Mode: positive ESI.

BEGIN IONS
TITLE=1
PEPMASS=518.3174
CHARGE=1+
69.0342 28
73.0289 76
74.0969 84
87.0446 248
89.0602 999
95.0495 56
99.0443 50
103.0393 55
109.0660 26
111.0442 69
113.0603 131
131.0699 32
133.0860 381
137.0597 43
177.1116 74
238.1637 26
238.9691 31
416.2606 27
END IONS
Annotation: Likely formula C22H44O12 ([M+NH4]+, ion C22H48NO12+). Confidence 0.94. RT = 4.4 min.
Peak assignments: 73.0289 C3H5O2+; 87.0446 C4H7O2+; 89.0602 C4H9O2+; 95.0495 C6H7O+; 99.0443 C5H7O2+; 103.0393 C4H7O3+; 111.0442 C6H7O2+; 113.0603 C6H9O2+; 133.0860 C6H13O3+; 137.0597 C8H9O2+; 177.1116 C8H17O4+
Candidates, with the chance of each: COC(=O)CCOCCOCCOCCOCCOCCOCCOCCOCCOCCO as [M+NH4]+: 10%; OCCOCCOCCOCCOCCOC=COCCOCCOCCOCCOCCO as [M+NH4]+ (in silico): 7%; NOCCOCCOCCOCCOCCOCCOCCOCCOCCOCCOCCO as [M+H]+: 3%; none of these: 80%

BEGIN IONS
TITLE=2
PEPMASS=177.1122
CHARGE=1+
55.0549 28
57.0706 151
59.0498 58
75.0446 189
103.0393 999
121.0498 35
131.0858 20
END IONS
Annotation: Likely formula C8H16O4 ([M+H]+, ion C8H17O4+). Confidence 0.96. RT = 4.4 min.
Peak assignments: 57.0706 C4H9+ (C4H8O4 lost); 59.0498 C3H7O+ (C5H10O3 lost); 75.0446 C3H7O2+ (C5H10O2 lost); 103.0393 C4H7O3+ (C4H10O lost)
Candidates for C8H16O4 [M+H]+, with the chance of each: (2-butoxyethoxy)acetic acid, CCCCOCCOCC(=O)O: 18%; 2-butoxyethyl 2-hydroxyacetate, CCCCOCCOC(=O)CO: 3%; none of these: 79%

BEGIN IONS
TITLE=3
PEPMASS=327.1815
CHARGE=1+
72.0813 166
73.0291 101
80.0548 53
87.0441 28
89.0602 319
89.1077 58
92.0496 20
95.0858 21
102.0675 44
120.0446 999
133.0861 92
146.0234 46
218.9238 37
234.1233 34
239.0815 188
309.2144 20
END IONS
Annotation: Likely formula C18H22N4O2 ([M+H]+, ion C18H23N4O2+). Likely class: Benzene and substituted derivatives. Confidence 0.93. RT = 4.4 min.
Peak assignments: 72.0813 C4H10N+; 73.0291 C3H5O2+; 89.1077 C4H13N2+; 120.0446 C7H6NO+; 239.0815 C14H11N2O2+ (C4H12N2 lost)

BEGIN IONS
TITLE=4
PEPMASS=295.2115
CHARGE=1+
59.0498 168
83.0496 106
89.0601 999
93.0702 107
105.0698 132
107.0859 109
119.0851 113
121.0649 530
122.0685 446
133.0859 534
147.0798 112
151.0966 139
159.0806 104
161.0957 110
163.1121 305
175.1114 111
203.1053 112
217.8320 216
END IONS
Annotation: Likely formula C14H30O6 ([M+H]+, ion C14H31O6+). Confidence 0.93. RT = 4.4 min.
Peak assignments: 59.0498 C3H7O+; 83.0496 C5H7O+; 89.0601 C4H9O2+; 93.0702 C7H9+; 105.0698 C8H9+ (C6H22O6 lost); 107.0859 C8H11+ (C6H20O6 lost); 119.0851 C9H11+ (C5H20O6 lost); 121.0649 C8H9O+ (C6H22O5 lost); 133.0859 C6H13O3+ (C8H18O3 lost); 147.0798 C10H11O+ (C4H20O5 lost); 151.0966 C6H15O4+ (C8H16O2 lost); 161.0957 C11H13O+ (C3H18O5 lost); 163.1121 C11H15O+ (C3H16O5 lost)

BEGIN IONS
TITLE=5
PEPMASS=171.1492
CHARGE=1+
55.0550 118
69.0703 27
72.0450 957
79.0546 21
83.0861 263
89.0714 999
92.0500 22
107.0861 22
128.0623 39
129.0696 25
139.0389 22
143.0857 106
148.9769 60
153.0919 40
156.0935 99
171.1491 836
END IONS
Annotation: Likely formula C9H18N2O ([M+H]+, ion C9H19N2O+). Confidence 0.91. RT = 4.4 min.
Peak assignments: 55.0550 C4H7+ (C5H12N2O lost); 72.0450 C3H6NO+ (C6H13N lost); 83.0861 C6H11+ (C3H8N2O lost); 89.0714 C3H9N2O+ (C6H10 lost); 171.1491 C9H19N2O+ precursor
Candidates for C9H18N2O [M+H]+, with the chance of each: 3-Cyclohexyl-1,1-dimethylurea, CN(C)C(=O)NC1CCCCC1: 37%; none of these: 63%

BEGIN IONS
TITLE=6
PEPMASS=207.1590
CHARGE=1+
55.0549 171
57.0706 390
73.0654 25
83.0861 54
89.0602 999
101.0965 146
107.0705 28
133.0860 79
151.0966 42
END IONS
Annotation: [M+H]+ of C10H22O4: Triethylene glycol monobutyl ether, CCCCOCCOCCOCCO. Likely class: Organooxygen compounds. Confidence 0.92. RT = 4.4 min.
Peak assignments: 55.0549 C4H7+ (C6H16O4 lost); 57.0706 C4H9+ (piece *CCCC); 83.0861 C6H11+ (C4H12O4 lost); 89.0602 C4H9O2+ (piece *CCOCCO); 101.0965 C6H13O+ (piece *CCOCCCC); 133.0860 C6H13O3+ (piece *CCOCCOCCO); 151.0966 C6H15O4+ (piece *OCCOCCOCCO)
Candidates for C10H22O4 [M+H]+, with the chance of each: Triethylene glycol monobutyl ether, CCCCOCCOCCOCCO: 92%; none of these: 8%

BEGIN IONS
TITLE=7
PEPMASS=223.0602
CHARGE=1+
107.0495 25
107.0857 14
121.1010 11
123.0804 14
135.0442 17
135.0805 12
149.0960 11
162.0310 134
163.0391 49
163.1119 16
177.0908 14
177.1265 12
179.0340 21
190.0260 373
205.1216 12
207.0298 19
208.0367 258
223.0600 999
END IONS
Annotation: Likely formula C11H10O5 ([M+H]+, ion C11H11O5+). Confidence 0.99. RT = 4.5 min.
Peak assignments: 107.0495 C7H7O+ (C4H4O4 lost); 135.0442 C8H7O2+ (C3H4O3 lost); 162.0310 C9H6O3+•; 163.0391 C9H7O3+ (C2H4O2 lost); 179.0340 C9H7O4+ (C2H4O lost); 190.0260 C10H6O4+•; 207.0298 C10H7O5+ (CH4 lost); 208.0367 C10H8O5+•; 223.0600 C11H11O5+ precursor
Candidates for C11H10O5 [M+H]+, with the chance of each: Fraxidin, COc1cc2ccc(=O)oc2c(O)c1OC: 6%; Isofraxidin, COc1cc2ccc(=O)oc2c(OC)c1O: 5%; 6-hydroxy-7,8-dimethoxycoumarin, COc1c(O)cc2ccc(=O)oc2c1OC: 3%; none of these: 86%

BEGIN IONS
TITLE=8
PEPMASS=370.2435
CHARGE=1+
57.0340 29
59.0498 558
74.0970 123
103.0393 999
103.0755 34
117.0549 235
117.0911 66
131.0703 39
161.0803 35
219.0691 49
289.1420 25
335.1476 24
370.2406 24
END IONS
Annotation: Likely formula C16H32O8 ([M+NH4]+, ion C16H36NO8+). Likely class: Carboxylic acids and derivatives. Confidence 0.97. RT = 4.5 min.
Peak assignments: 59.0498 C3H7O+; 103.0393 C4H7O3+; 117.0549 C5H9O3+; 117.0911 C6H13O2+; 370.2406 C16H36NO8+ precursor
Candidates for C16H32O8 [M+NH4]+, with the chance of each: CC(C)(C)OC(=O)COCCOCCOCCOCCOCCO: 19%; none of these: 81%

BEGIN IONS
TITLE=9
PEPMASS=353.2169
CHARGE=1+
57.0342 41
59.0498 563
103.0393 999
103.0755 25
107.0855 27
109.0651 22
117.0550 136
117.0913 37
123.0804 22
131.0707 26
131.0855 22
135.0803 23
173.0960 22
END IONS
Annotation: Composition C16H33O8+; not identified further. Confidence 0.99. RT = 4.5 min.
Peak assignments: 57.0342 C3H5O+; 59.0498 C3H7O+; 103.0393 C4H7O3+; 117.0550 C5H9O3+

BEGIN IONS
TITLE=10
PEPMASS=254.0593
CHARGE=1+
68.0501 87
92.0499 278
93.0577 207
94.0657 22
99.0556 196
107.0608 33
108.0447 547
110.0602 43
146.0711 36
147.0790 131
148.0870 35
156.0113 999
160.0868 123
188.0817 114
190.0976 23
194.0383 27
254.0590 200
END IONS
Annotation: Likely formula C10H11N3O3S ([M+H]+, ion C10H12N3O3S+). Likely class: Benzene and substituted derivatives. Confidence 1.00. RT = 4.5 min.
Peak assignments: 68.0501 C4H6N+ (C6H6N2O3S lost); 92.0499 C6H6N+ (C4H6N2O3S lost); 93.0577 C6H7N+•; 99.0556 C4H7N2O+ (C6H5NO2S lost); 108.0447 C6H6NO+ (C4H6N2O2S lost); 110.0602 C6H8NO+ (C4H4N2O2S lost); 147.0790 C8H9N3+•; 156.0113 C6H6NO2S+ (C4H6N2O lost); 160.0868 C9H10N3+ (CH2O3S lost); 188.0817 C10H10N3O+ (H2O2S lost); 254.0590 C10H12N3O3S+ precursor

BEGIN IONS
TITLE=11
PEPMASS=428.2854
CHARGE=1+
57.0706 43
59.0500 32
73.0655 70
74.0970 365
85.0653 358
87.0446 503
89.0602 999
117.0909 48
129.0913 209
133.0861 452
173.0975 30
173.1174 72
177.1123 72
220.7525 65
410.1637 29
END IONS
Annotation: Composition C19H42NO9+; not identified further. Likely class: Organooxygen compounds. Confidence 0.97. RT = 4.5 min.
Peak assignments: 57.0706 C4H9+; 73.0655 C4H9O+; 85.0653 C5H9O+; 87.0446 C4H7O2+; 89.0602 C4H9O2+; 117.0909 C6H13O2+; 129.0913 C7H13O2+; 133.0861 C6H13O3+; 173.1174 C9H17O3+; 177.1123 C8H17O4+

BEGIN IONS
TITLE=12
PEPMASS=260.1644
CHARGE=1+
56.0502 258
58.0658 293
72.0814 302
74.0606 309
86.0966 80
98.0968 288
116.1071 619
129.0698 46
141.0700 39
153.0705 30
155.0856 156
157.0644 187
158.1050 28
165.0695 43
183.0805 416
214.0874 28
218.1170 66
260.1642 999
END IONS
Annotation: Composition C16H22NO2+; not identified further. Likely class: Naphthalenes. Confidence 1.00. RT = 4.5 min.
Peak assignments: 56.0502 C3H6N+; 58.0658 C3H8N+; 72.0814 C4H10N+ (C12H12O2 lost); 74.0606 C3H8NO+ (C13H14O lost); 86.0966 C5H12N+ (C11H10O2 lost); 98.0968 C6H12N+ (C10H10O2 lost); 116.1071 C6H14NO+ (C10H8O lost); 129.0698 C10H9+ (C6H13NO2 lost); 141.0700 C11H9+ (C5H13NO2 lost); 155.0856 C12H11+ (C4H11NO2 lost); 157.0644 C11H9O+ (C5H13NO lost); 165.0695 C13H9+ (C3H13NO2 lost); 183.0805 C13H11O+ (C3H11NO lost); 218.1170 C13H16NO2+ (C3H6 lost); 260.1642 C16H22NO2+ precursor

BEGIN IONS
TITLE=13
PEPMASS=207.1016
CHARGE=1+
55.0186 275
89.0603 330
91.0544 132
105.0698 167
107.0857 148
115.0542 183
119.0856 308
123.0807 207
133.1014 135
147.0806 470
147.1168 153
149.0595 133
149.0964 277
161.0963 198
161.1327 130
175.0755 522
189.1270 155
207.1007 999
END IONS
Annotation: Composition C12H15O3+; not identified further. Confidence 0.99. RT = 4.5 min.
Peak assignments: 55.0186 C3H3O+ (C9H12O2 lost); 91.0544 C7H7+ (C5H8O3 lost); 105.0698 C8H9+ (C4H6O3 lost); 107.0857 C8H11+ (C4H4O3 lost); 115.0542 C9H7+ (C3H8O3 lost); 119.0856 C9H11+ (C3H4O3 lost); 123.0807 C8H11O+ (C4H4O2 lost); 133.1014 C10H13+ (C2H2O3 lost); 147.0806 C10H11O+ (C2H4O2 lost); 149.0595 C9H9O2+ (C3H6O lost); 149.0964 C10H13O+ (C2H2O2 lost); 161.0963 C11H13O+ (CH2O2 lost); 175.0755 C11H11O2+ (CH4O lost); 207.1007 C12H15O3+ precursor

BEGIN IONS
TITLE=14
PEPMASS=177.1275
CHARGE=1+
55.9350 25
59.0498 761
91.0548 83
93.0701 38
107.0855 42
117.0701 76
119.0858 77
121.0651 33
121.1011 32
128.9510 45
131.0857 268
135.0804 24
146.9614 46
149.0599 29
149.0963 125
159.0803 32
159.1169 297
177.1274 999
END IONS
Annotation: Composition C12H17O+; not identified further. Confidence 0.99. RT = 4.5 min.
Peak assignments: 59.0498 C3H7O+ (C9H10 lost); 91.0548 C7H7+ (C5H10O lost); 93.0701 C7H9+ (C5H8O lost); 107.0855 C8H11+ (C4H6O lost); 117.0701 C9H9+ (C3H8O lost); 119.0858 C9H11+ (C3H6O lost); 121.0651 C8H9O+ (C4H8 lost); 121.1011 C9H13+ (C3H4O lost); 131.0857 C10H11+ (C2H6O lost); 149.0963 C10H13O+ (C2H4 lost); 159.1169 C12H15+ (H2O lost); 177.1274 C12H17O+ precursor

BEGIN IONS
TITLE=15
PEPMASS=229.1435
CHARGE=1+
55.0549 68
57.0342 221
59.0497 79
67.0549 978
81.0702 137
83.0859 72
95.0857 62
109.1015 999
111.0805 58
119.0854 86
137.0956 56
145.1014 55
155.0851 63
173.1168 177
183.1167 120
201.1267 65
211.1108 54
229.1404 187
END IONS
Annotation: Likely formula C12H20O4 ([M+H]+, ion C12H21O4+). Confidence 0.92. RT = 4.5 min.
Peak assignments: 55.0549 C4H7+ (C8H14O4 lost); 57.0342 C3H5O+ (C9H16O3 lost); 59.0497 C3H7O+ (C9H14O3 lost); 67.0549 C5H7+ (C7H14O4 lost); 81.0702 C6H9+ (C6H12O4 lost); 83.0859 C6H11+ (C6H10O4 lost); 95.0857 C7H11+ (C5H10O4 lost); 109.1015 C8H13+ (C4H8O4 lost); 111.0805 C7H11O+ (C5H10O3 lost); 119.0854 C9H11+ (C3H10O4 lost); 137.0956 C9H13O+ (C3H8O3 lost); 145.1014 C11H13+ (CH8O4 lost); 173.1168 C9H17O3+ (C3H4O lost)

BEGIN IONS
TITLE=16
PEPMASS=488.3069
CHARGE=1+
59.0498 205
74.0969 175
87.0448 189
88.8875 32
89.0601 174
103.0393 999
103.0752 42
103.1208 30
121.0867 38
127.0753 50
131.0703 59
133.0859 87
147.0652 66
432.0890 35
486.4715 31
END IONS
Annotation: Likely formula C21H42O11 ([M+NH4]+, ion C21H46NO11+). Likely class: Carboxylic acids and derivatives. Confidence 0.98. RT = 4.5 min.
Peak assignments: 59.0498 C3H7O+; 87.0448 C4H7O2+; 89.0601 C4H9O2+; 103.0393 C4H7O3+; 103.0752 C5H11O2+; 127.0753 C7H11O2+; 131.0703 C6H11O3+; 133.0859 C6H13O3+; 147.0652 C6H11O4+
Candidates for C21H42O11 [M+NH4]+, with the chance of each: CC(C)(C)OC(=O)COCCOCCOCCOCCOCCOCCOCCOCO (in silico): 15%; CCOC(=O)COCCOCCOCCOCCOCCOCCOCCOCCOC: 4%; none of these: 81%

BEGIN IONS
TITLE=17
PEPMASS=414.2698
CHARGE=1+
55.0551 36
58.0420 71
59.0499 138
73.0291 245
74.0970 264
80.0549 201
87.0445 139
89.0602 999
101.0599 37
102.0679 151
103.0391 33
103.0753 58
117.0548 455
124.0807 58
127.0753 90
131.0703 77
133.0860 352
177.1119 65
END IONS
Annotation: Composition C18H40NO9+; not identified further. Confidence 0.94. RT = 4.5 min.
Peak assignments: 59.0499 C3H7O+; 73.0291 C3H5O2+; 87.0445 C4H7O2+; 89.0602 C4H9O2+; 103.0753 C5H11O2+; 117.0548 C5H9O3+; 127.0753 C7H11O2+; 131.0703 C6H11O3+; 133.0860 C6H13O3+; 177.1119 C8H17O4+

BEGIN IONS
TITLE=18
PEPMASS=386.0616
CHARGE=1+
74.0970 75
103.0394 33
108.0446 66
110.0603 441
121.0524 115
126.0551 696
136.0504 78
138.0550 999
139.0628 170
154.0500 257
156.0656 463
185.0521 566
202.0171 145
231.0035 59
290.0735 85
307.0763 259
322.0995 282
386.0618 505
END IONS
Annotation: Likely formula C15H13F2N3O5S ([M+H]+, ion C15H14F2N3O5S+). Likely class: Benzimidazoles. Confidence 0.95. RT = 4.5 min.
Peak assignments: 108.0446 C6H6NO+; 110.0603 C6H8NO+; 121.0524 C7H7NO+•; 126.0551 C6H8NO2+; 136.0504 C6H6N3O+; 138.0550 C7H8NO2+; 139.0628 C7H9NO2+•; 202.0171 C7H8NO4S+ (C8H6F2N2O lost); 290.0735 C14H10F2N3O2+ (CH4O3S lost); 307.0763 C14H11F2N3O3+•; 322.0995 C15H14F2N3O3+ (O2S lost); 386.0618 C15H14F2N3O5S+ precursor
Candidates for C15H13F2N3O5S [M+H]+, with the chance of each: COc1c(CS(=O)(=O)c2nc3ccc(OC(F)F)cc3[nH]2)[nH]ccc1=O (in silico): 18%; none of these: 82%

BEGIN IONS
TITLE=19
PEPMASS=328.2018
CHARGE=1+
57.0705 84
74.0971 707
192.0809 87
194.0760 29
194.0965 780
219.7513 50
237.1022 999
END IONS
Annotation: Unassigned. RT = 4.6 min

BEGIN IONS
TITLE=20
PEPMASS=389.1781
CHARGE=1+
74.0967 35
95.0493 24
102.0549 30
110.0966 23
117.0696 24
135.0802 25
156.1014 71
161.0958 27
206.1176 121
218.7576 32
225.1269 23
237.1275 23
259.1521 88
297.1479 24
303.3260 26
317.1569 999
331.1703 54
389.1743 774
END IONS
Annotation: Not annotated. RT = 4.6 min

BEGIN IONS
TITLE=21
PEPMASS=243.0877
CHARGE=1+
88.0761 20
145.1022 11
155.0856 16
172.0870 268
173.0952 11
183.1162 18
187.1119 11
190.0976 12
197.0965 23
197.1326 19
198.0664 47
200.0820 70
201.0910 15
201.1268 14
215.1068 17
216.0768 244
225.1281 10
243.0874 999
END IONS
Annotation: Formula C12H10N4O2, ion [M+H]+. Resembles lumichrome (Cc1cc2nc3[nH]c(=O)[nH]c(=O)c3nc2cc1C) but not peak for peak; possibly an isomer. Class: Pteridines and derivatives. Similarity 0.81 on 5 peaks. RT = 4.6 min.
Peak assignments: 172.0870 C10H10N3+ (C2HNO2 lost); 198.0664 C11H8N3O+ (CH3NO lost); 200.0820 C11H10N3O+ (HNCO lost); 216.0768 C11H10N3O2+ (HCN lost); 243.0874 C12H11N4O2+ precursor

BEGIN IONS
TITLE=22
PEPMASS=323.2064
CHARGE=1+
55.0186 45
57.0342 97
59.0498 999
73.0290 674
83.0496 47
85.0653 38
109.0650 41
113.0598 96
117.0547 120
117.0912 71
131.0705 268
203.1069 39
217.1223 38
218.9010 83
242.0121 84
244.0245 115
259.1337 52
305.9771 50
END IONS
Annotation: Likely formula C15H30O7 ([M+H]+, ion C15H31O7+). Confidence 0.90. RT = 4.6 min.
Peak assignments: 55.0186 C3H3O+; 57.0342 C3H5O+; 59.0498 C3H7O+; 73.0290 C3H5O2+; 83.0496 C5H7O+; 109.0650 C7H9O+; 113.0598 C6H9O2+; 117.0547 C5H9O3+; 117.0912 C6H13O2+; 131.0705 C6H11O3+ (C9H20O4 lost)

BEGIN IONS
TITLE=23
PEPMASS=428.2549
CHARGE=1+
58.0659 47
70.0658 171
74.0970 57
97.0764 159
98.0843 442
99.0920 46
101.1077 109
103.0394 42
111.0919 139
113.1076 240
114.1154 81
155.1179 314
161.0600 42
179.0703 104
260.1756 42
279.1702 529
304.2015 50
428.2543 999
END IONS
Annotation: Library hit: Ranolazine; C24H33N3O4; [M+H]+; COc1ccccc1OCC(O)CN1CCN(CC(=O)Nc2c(C)cccc2C)CC1. Compound class: Phenol ethers. RT = 4.6 min.
Peak assignments: 58.0659 C3H8N+; 70.0658 C4H8N+; 97.0764 C5H9N2+; 99.0920 C5H11N2+; 101.1077 C5H13N2+; 111.0919 C6H11N2+; 113.1076 C6H13N2+; 155.1179 C8H15N2O+; 161.0600 C10H9O2+; 179.0703 C10H11O3+; 260.1756 C15H22N3O+ (piece *CN1CCN(CC(=O)Nc2c(C)cccc2C)CC1); 279.1702 C15H23N2O3+ (piece *CN1CCN(CC(O)COc2ccccc2OC)CC1); 304.2015 C17H26N3O2+ (piece *CC(O)CN1CCN(CC(=O)Nc2c(C)cccc2C)CC1); 428.2543 C24H34N3O4+ precursor

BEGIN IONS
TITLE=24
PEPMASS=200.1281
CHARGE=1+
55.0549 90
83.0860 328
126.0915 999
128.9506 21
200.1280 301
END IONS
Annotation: Likely formula C10H17NO3 ([M+H]+, ion C10H18NO3+). Confidence 0.96. RT = 4.6 min.
Peak assignments: 55.0549 C4H7+ (C6H11NO3 lost); 83.0860 C6H11+ (C4H7NO3 lost); 126.0915 C7H12NO+ (C3H6O2 lost); 200.1280 C10H18NO3+ precursor

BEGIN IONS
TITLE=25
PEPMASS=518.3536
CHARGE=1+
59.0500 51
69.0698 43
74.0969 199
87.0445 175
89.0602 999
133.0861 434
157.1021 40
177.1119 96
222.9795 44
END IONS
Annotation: Likely formula C23H48O11 ([M+NH4]+, ion C23H52NO11+). Likely class: Organooxygen compounds. Confidence 0.95. RT = 4.6 min.
Peak assignments: 59.0500 C3H7O+; 69.0698 C5H9+; 87.0445 C4H7O2+; 89.0602 C4H9O2+; 133.0861 C6H13O3+; 177.1119 C8H17O4+

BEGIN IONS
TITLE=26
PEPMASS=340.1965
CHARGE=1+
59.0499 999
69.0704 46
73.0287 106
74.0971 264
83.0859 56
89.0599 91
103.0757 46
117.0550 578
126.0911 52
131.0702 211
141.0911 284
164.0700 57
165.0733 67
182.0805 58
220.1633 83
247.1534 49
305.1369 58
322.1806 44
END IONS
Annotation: Composition C14H30NO8+; not identified further. Confidence 1.00. RT = 4.6 min.
Peak assignments: 59.0499 C3H7O+; 69.0704 C5H9+; 73.0287 C3H5O2+; 83.0859 C6H11+; 89.0599 C4H9O2+; 103.0757 C5H11O2+; 117.0550 C5H9O3+; 131.0702 C6H11O3+; 141.0911 C8H13O2+ (C6H17NO6 lost); 164.0700 C9H10NO2+ (C5H20O6 lost); 182.0805 C9H12NO3+ (C5H18O5 lost); 247.1534 C12H23O5+ (C2H7NO3 lost)

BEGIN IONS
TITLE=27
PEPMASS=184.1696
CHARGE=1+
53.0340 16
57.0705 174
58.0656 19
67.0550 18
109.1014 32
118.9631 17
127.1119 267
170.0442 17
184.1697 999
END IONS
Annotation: Composition C11H22NO+; not identified further. Confidence 1.00. RT = 4.7 min.
Peak assignments: 57.0705 C4H9+ (C7H13NO lost); 58.0656 C3H8N+ (C8H14O lost); 67.0550 C5H7+ (C6H15NO lost); 109.1014 C8H13+ (C3H9NO lost); 127.1119 C8H15O+ (C3H7N lost); 184.1697 C11H22NO+ precursor

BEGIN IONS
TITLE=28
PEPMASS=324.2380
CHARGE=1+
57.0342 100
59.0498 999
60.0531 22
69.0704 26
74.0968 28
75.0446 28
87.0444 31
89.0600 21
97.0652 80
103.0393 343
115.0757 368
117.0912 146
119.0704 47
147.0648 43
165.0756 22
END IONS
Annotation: Likely formula C15H30O6 ([M+NH4]+, ion C15H34NO6+). Confidence 0.98. RT = 4.7 min.
Peak assignments: 57.0342 C3H5O+; 59.0498 C3H7O+; 97.0652 C6H9O+; 103.0393 C4H7O3+; 115.0757 C6H11O2+; 117.0912 C6H13O2+; 119.0704 C5H11O3+; 147.0648 C6H11O4+ (C9H23NO2 lost)

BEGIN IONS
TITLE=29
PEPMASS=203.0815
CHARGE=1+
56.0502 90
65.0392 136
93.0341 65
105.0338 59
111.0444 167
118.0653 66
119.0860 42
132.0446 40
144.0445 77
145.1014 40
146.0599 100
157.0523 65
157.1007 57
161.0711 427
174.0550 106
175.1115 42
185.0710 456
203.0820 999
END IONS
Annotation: Composition C11H11N2O2+; not identified further. Confidence 0.99. RT = 4.7 min.
Peak assignments: 56.0502 C3H6N+ (C8H5NO2 lost); 65.0392 C5H5+ (C6H6N2O2 lost); 93.0341 C6H5O+ (C5H6N2O lost); 105.0338 C7H5O+ (C4H6N2O lost); 111.0444 C6H7O2+ (C5H4N2 lost); 118.0653 C8H8N+ (C3H3NO2 lost); 119.0860 C9H11+ (C2N2O2 lost); 132.0446 C8H6NO+ (C3H5NO lost); 144.0445 C9H6NO+ (C2H5NO lost); 146.0599 C9H8NO+ (C2H3NO lost); 157.0523 C10H7NO+•; 161.0711 C9H9N2O+ (C2H2O lost); 174.0550 C10H8NO2+ (CH3N lost); 185.0710 C11H9N2O+ (H2O lost); 203.0820 C11H11N2O2+ precursor

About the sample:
Source given for the study: environmental samples
MS platform: Q Exactive HF
Preparation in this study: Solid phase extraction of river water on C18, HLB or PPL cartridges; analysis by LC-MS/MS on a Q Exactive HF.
Study design: Comparison of three solid phase extraction sorbents (C18, HLB, PPL) for extracting dissolved organic matter from river water for non-targeted LC-MS/MS. Two water types (RH2O and aH2O) were extracted with each sorbent, alongside blanks and a QC mix.
Material: river water dissolved organic matter
Extract: PPL solid phase extraction
Dataset: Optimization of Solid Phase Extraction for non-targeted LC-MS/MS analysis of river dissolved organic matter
